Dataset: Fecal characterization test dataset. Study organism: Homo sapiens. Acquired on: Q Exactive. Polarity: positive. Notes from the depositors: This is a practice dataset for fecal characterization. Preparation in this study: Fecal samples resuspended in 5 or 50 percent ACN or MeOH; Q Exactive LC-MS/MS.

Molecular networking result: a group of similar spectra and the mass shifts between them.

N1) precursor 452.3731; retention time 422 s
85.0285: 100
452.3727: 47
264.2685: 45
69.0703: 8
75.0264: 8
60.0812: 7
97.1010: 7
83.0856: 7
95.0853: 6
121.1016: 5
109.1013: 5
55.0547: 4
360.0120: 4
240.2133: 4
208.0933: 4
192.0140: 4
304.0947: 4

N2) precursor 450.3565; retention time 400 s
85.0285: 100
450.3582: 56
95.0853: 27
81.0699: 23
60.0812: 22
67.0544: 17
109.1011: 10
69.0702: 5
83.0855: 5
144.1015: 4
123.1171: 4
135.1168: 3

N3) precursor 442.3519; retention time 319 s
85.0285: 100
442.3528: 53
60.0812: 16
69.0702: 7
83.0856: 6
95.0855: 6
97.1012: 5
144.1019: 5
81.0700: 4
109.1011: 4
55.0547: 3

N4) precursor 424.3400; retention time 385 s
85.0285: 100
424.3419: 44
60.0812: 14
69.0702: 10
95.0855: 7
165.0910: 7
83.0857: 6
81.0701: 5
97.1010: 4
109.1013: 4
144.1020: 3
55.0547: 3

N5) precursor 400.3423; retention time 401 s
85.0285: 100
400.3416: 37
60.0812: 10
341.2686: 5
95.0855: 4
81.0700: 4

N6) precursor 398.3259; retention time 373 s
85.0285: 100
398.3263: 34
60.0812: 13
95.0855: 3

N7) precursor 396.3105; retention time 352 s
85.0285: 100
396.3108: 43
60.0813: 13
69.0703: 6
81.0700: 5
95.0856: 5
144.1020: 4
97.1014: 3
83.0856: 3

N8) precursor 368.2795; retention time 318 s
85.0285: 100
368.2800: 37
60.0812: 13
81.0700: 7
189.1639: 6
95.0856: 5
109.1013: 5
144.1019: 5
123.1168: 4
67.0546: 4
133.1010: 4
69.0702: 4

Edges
N3 - N7: 46.0414 (+C2H6O)
N7 - N8: 28.0310 (+C2H4)
N4 - N7: 28.0295 (+C2H4)
N6 - N7: 2.0154 (+H2)
N2 - N7: 54.0460 (+C4H6)
N1 - N7: 56.0626 (+C4H8)
N3 - N5: 42.0096 (+C2H2O)

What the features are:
N7: acylcarnitine; CAR 16:2; C23H41NO4; [M+H]+.
N3: Assigned ions: 97.1012 C7H13+, 95.0855 C7H11+, 85.0285 C4H5O2+, 83.0856 C6H11+, 69.0702 C5H9+, 60.0812 C3H10N+. Level 3: CAR 18:1;O | C25H47NO5 | [M+H]+. The places of the oxygens and of any double bond are not determined.
N8: Peaks explained: 189.1639 C14H21+, 85.0285 C4H5O2+, 81.0700 C6H9+, 60.0812 C3H10N+. Composition C21H38NO4+; not identified further.
N4: Composition C25H46NO4+; not identified further. Class: Fatty Acyls.
N6: Assigned ions: 85.0285 C4H5O2+, 60.0812 C3H10N+. Composition C23H44NO4+; not identified further. Class: Fatty Acyls.
N2: Assigned ions: 95.0853 C7H11+, 85.0285 C4H5O2+, 81.0699 C6H9+, 60.0812 C3H10N+. Composition C27H48NO4+; not identified further. Class: Fatty Acyls.
N1: Composition C27H50NO4+; not identified further.
N5: Composition C23H46NO4+; not identified further. Class: Fatty Acyls.
